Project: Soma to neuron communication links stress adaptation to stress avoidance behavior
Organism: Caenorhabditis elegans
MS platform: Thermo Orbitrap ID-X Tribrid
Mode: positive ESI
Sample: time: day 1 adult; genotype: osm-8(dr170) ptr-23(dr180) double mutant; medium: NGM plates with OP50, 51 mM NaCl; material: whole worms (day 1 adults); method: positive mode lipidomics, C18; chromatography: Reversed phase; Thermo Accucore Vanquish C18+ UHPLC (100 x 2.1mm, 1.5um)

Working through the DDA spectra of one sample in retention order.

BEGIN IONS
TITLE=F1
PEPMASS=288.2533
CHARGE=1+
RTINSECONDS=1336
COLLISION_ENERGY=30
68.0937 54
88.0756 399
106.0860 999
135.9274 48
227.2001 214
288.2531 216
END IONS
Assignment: Fragments: 227.2001 C14H27O2+, 106.0860 C4H12NO2+, 88.0756 C4H10NO+. Lauryl diethanolamide, CCCCCCCCCCCC(=O)N(CCO)CCO or a close isomer (C16H33NO3, [M+H]+). Class: Fatty Acyls.
Possible structures for C16H33NO3 [M+H]+ (probability): Lauryl diethanolamide, CCCCCCCCCCCC(=O)N(CCO)CCO 0.16; other 0.84

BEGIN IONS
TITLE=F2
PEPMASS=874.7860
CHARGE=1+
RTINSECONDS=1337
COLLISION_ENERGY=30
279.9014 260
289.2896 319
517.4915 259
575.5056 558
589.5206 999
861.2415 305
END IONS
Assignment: triacylglycerol; TG 52:3; C55H100O6; [M+NH4]+. Sum composition; the individual chains are not resolved.

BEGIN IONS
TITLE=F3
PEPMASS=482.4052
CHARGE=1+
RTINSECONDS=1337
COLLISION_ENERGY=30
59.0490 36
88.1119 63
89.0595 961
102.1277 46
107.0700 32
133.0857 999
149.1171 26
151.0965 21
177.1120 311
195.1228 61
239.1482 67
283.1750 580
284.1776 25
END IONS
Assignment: Fragment formulas: 283.1750 C12H27O7+, 239.1482 C10H23O6+, 195.1228 C8H19O5+. Ion C25H56NO7+, likely [M+NH4]+ of C25H52O7; structure open. Class: Organooxygen compounds.
Possible structures for C25H52O7 [M+NH4]+ (probability): CCCCCCCCCCCCCOCCOCCOCCOCCOCCOCCO 0.28; CCCCCCCCCCCC(C)OCCOCCOCCOCCOCCOCCO (in silico) 0.06; other 0.66

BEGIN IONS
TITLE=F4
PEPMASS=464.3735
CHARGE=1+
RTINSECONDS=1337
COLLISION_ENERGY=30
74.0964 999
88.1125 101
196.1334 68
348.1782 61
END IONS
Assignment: Assigned ions: 88.1125 C5H14N+, 74.0964 C4H12N+. The ion is C28H50NO4+.

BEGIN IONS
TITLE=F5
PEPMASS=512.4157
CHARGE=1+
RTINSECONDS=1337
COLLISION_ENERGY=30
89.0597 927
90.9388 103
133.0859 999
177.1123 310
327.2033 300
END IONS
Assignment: Main product ions: 177.1123 C8H17O4+, 133.0859 C6H13O3+, 89.0597 C4H9O2+. Ion C26H58NO8+, likely [M+NH4]+ of C26H54O8; structure open.
Possible structures for C26H54O8 [M+NH4]+ (probability): Dodecylheptaglycol, CCCCCCCCCCCCOCCOCCOCCOCCOCCOCCOCCO 0.30; CCCCCCCCCCC(C)OCCOCCOCCOCCOCCOCCOCCO (in silico) 0.05; other 0.65

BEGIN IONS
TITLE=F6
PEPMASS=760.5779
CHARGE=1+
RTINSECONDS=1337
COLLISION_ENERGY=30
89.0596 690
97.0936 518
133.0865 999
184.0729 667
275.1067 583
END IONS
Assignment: Unassigned.

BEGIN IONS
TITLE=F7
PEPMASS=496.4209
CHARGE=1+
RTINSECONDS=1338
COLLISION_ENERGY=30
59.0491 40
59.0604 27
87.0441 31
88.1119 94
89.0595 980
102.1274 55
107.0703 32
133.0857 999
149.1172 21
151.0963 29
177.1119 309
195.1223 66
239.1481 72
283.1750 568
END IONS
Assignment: Peaks explained: 283.1750 C12H27O7+, 239.1481 C10H23O6+, 195.1223 C8H19O5+. Ion C26H58NO7+, likely [M+NH4]+ of C26H54O7; structure open. Class: Organooxygen compounds.
Possible structures for C26H54O7 [M+NH4]+ (probability): 3,6,9,12,15,18-Hexaoxadotriacontan-1-ol, CCCCCCCCCCCCCCOCCOCCOCCOCCOCCOCCO 0.30; CCCCCCCCCCCCC(C)OCCOCCOCCOCCOCCOCCO (in silico) 0.07; other 0.63

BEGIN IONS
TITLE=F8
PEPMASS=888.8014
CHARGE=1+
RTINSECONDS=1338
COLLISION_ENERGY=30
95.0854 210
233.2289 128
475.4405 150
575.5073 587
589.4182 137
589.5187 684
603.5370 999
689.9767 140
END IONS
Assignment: Main product ions: 589.5187 C38H69O4+, 95.0854 C7H11+. Level 3: TG 53:3 | C56H102O6 | [M+NH4]+.

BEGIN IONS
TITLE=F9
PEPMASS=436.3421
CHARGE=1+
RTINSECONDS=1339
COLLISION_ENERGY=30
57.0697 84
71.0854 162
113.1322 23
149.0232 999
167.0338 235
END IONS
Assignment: Assigned ions: 167.0338 C8H7O4+, 149.0232 C8H5O3+. Ion C26H46NO4+, likely [M+NH4]+ of C26H42O4; structure open. Class: Benzene and substituted derivatives.

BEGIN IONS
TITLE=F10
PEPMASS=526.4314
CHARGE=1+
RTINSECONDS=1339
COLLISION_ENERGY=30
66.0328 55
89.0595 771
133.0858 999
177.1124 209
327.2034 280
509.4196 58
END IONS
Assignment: Ion C27H60NO8+, likely [M+NH4]+ of C27H56O8; structure open. Class: Organooxygen compounds.
Possible structures for C27H56O8 [M+NH4]+ (probability): CCCCCCCCCCCCCOCCOCCOCCOCCOCCOCCOCCO 0.19; CCCCCCCCCCCC(C)OCCOCCOCCOCCOCCOCCOCCO (in silico) 0.10; other 0.71

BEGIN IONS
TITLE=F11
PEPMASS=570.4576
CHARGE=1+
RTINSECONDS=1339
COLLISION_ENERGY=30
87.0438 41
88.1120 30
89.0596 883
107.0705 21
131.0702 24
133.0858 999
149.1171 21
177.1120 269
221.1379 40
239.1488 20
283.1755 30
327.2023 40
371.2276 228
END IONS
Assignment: Peaks explained: 371.2276 C16H35O9+, 177.1120 C8H17O4+, 133.0858 C6H13O3+, 89.0596 C4H9O2+, 87.0438 C4H7O2+. Ion C29H64NO9+, likely [M+NH4]+ of C29H60O9; structure open. Class: Organooxygen compounds.
Possible structures for C29H60O9 [M+NH4]+ (probability): CCCCCCCCCCCC(C)OCCOCCOCCOCCOCCOCCOCCOCCO 0.26; CCCCCCCCCCCCCOCCOCCOCCOCCOCCOCCOCCOCCO 0.14; CCCCCCCCCCC(CC)OCCOCCOCCOCCOCCOCCOCCOCCO (in silico) 0.04; CCCCCCC(CCCCCC)OCCOCCOCCOCCOCCOCCOCCOCCO (in silico) 0.03; other 0.53

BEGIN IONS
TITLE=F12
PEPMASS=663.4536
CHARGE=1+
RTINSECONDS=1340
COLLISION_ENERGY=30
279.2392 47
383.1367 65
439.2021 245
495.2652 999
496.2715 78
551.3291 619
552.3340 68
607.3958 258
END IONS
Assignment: Peaks explained: 551.3291 C34H48O4P+, 495.2652 C30H40O4P+, 439.2021 C26H32O4P+. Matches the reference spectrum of Tris(2,4-di-tert-butylphenyl)phosphate. Formula C42H63O4P, ion [M+H]+, structure CC(C)(C)c1ccc(OP(=O)(Oc2ccc(C(C)(C)C)cc2C(C)(C)C)Oc2ccc(C(C)(C)C)cc2C(C)(C)C)c(C(C)(C)C)c1. (Organic phosphoric acids and derivatives)

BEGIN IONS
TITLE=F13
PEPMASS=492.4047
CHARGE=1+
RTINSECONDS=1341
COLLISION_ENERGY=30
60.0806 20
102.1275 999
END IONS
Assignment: Best ion formula, uncertain: C30H54NO4+.

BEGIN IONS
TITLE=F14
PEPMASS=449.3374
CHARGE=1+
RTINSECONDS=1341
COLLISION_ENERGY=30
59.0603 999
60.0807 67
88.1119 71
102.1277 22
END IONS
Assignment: Main product ions: 88.1119 C5H14N+, 59.0603 C2H7N2+. Precursor ion composition C26H45N2O4+; no structure assigned.

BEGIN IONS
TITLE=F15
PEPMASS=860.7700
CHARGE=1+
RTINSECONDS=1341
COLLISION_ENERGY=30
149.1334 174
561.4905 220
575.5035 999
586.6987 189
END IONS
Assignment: Ion C54H102NO6+, likely [M+NH4]+ of C54H98O6; structure open. Class: Glycerolipids.

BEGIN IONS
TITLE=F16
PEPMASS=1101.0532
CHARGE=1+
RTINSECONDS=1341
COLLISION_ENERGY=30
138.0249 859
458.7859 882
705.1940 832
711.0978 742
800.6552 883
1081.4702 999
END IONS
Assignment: Not annotated.

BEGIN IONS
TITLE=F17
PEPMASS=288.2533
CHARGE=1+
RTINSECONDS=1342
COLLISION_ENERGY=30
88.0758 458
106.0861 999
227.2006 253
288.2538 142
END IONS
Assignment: Fragments: 227.2006 C14H27O2+, 106.0861 C4H12NO2+, 88.0758 C4H10NO+. Lauryl diethanolamide, CCCCCCCCCCCC(=O)N(CCO)CCO or a close isomer (C16H33NO3, [M+H]+). Class: Fatty Acyls.
Possible structures for C16H33NO3 [M+H]+ (probability): Lauryl diethanolamide, CCCCCCCCCCCC(=O)N(CCO)CCO 0.16; other 0.84

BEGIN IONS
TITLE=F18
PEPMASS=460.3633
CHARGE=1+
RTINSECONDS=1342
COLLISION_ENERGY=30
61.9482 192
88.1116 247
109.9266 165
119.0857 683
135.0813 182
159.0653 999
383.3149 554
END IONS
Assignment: Assigned ions: 383.3149 C23H43O4+, 159.0653 C7H11O4+, 119.0857 C9H11+. The ion is C25H50NO6+. Class: Glycerolipids.

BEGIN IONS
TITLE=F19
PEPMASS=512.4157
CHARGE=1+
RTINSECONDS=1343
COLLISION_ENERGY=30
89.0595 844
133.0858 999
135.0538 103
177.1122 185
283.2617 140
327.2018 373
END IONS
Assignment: Fragments: 177.1122 C8H17O4+, 133.0858 C6H13O3+, 89.0595 C4H9O2+. Ion C26H58NO8+, likely [M+NH4]+ of C26H54O8; structure open. Class: Organooxygen compounds.
Possible structures for C26H54O8 [M+NH4]+ (probability): Dodecylheptaglycol, CCCCCCCCCCCCOCCOCCOCCOCCOCCOCCOCCO 0.30; CCCCCCCCCCC(C)OCCOCCOCCOCCOCCOCCOCCO (in silico) 0.05; other 0.65

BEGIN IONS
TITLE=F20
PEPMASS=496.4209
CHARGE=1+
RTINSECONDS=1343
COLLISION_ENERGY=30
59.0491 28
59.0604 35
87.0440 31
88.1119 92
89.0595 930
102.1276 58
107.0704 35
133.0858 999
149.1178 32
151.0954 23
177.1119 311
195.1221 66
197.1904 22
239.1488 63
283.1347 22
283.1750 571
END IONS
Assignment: Fragments: 283.1750 C12H27O7+, 239.1488 C10H23O6+, 195.1221 C8H19O5+. Ion C26H58NO7+, likely [M+NH4]+ of C26H54O7; structure open. Class: Organooxygen compounds.
Possible structures for C26H54O7 [M+NH4]+ (probability): 3,6,9,12,15,18-Hexaoxadotriacontan-1-ol, CCCCCCCCCCCCCCOCCOCCOCCOCCOCCOCCO 0.30; CCCCCCCCCCCCC(C)OCCOCCOCCOCCOCCOCCO (in silico) 0.07; other 0.63

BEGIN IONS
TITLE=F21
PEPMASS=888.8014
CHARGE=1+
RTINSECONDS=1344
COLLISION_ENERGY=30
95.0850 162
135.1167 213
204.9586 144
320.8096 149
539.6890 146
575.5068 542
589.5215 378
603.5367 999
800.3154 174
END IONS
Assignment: Main product ions: 135.1167 C10H15+, 95.0850 C7H11+. Level 3: TG 53:3 | C56H102O6 | [M+NH4]+.

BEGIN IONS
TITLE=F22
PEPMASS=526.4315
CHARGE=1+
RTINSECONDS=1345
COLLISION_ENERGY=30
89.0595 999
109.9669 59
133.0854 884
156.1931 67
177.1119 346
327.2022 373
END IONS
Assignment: Ion C27H60NO8+, likely [M+NH4]+ of C27H56O8; structure open.
Possible structures for C27H56O8 [M+NH4]+ (probability): CCCCCCCCCCCCCOCCOCCOCCOCCOCCOCCOCCO 0.19; CCCCCCCCCCCC(C)OCCOCCOCCOCCOCCOCCOCCO (in silico) 0.10; other 0.71

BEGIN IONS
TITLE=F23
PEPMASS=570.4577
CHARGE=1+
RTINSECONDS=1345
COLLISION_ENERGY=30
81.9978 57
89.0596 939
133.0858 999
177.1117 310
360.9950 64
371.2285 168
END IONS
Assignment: Peaks explained: 133.0858 C6H13O3+, 89.0596 C4H9O2+. Ion C29H64NO9+, likely [M+NH4]+ of C29H60O9; structure open.
Possible structures for C29H60O9 [M+NH4]+ (probability): CCCCCCCCCCCC(C)OCCOCCOCCOCCOCCOCCOCCOCCO 0.26; CCCCCCCCCCCCCOCCOCCOCCOCCOCCOCCOCCOCCO 0.14; CCCCCCCCCCC(CC)OCCOCCOCCOCCOCCOCCOCCOCCO (in silico) 0.04; CCCCCCC(CCCCCC)OCCOCCOCCOCCOCCOCCOCCOCCO (in silico) 0.03; other 0.53

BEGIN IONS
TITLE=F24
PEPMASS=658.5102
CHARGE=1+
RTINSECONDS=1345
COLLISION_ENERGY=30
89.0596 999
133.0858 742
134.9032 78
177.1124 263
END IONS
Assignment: Peaks explained: 177.1124 C8H17O4+, 133.0858 C6H13O3+, 89.0596 C4H9O2+. Ion C33H72NO11+, likely [M+NH4]+ of C33H68O11; structure open. Class: Organooxygen compounds.
Possible structures for C33H68O11 [M+NH4]+ (probability): C13-Alcohol-10-ethoxylate, CCCCCCCCCCCCCOCCOCCOCCOCCOCCOCCOCCOCCOCCOCCO 0.30; CC(C)CCCCCCCCCCOCCOCCOCCOCCOCCOCCOCCOCCOCCOCCO 0.04; other 0.66

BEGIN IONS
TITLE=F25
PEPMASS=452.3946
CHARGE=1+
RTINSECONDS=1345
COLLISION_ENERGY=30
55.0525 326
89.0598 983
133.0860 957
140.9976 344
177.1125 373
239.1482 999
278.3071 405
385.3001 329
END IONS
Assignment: Ion C24H54NO6+, likely [M+NH4]+ of C24H50O6; structure open. Class: Organooxygen compounds.
Possible structures for C24H50O6 [M+NH4]+ (probability): CCCCCCCCCCCCCCOCCOCCOCCOCCOCCO 0.30; CCCCCCCCCCCCC(C)OCCOCCOCCOCCOCCO (in silico) 0.06; CCCCCCCCCCCC(CC)OCCOCCOCCOCCOCCO (in silico) 0.03; other 0.61

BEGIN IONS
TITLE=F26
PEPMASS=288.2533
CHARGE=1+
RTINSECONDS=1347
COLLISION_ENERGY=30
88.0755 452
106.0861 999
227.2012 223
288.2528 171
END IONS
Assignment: Assigned ions: 106.0861 C4H12NO2+, 88.0755 C4H10NO+. Lauryl diethanolamide, CCCCCCCCCCCC(=O)N(CCO)CCO or a close isomer (C16H33NO3, [M+H]+). Class: Fatty Acyls.
Possible structures for C16H33NO3 [M+H]+ (probability): Lauryl diethanolamide, CCCCCCCCCCCC(=O)N(CCO)CCO 0.16; other 0.84

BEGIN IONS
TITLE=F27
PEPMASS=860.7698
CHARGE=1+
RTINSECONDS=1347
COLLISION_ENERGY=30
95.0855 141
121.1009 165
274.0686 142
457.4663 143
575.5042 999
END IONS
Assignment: Main product ions: 121.1009 C9H13+, 95.0855 C7H11+. triacylglycerol; TG 51:3; C54H98O6; [M+NH4]+.

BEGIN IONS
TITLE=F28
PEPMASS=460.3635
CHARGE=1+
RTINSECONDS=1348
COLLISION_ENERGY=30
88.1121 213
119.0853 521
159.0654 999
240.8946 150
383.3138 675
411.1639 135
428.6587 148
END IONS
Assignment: Assigned ions: 383.3138 C23H43O4+, 159.0654 C7H11O4+, 119.0853 C9H11+. The ion is C25H50NO6+.

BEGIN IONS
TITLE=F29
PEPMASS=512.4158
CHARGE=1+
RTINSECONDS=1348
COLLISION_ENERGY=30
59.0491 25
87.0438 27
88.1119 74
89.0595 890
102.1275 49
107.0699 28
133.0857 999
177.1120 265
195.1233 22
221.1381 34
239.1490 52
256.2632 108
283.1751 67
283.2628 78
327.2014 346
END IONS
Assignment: Main product ions: 327.2014 C14H31O8+, 283.1751 C12H27O7+, 256.2632 C16H34NO+, 177.1120 C8H17O4+, 133.0857 C6H13O3+, 89.0595 C4H9O2+. Ion C26H58NO8+, likely [M+NH4]+ of C26H54O8; structure open.
Possible structures for C26H54O8 [M+NH4]+ (probability): Dodecylheptaglycol, CCCCCCCCCCCCOCCOCCOCCOCCOCCOCCOCCO 0.30; CCCCCCCCCCC(C)OCCOCCOCCOCCOCCOCCOCCO (in silico) 0.05; other 0.65
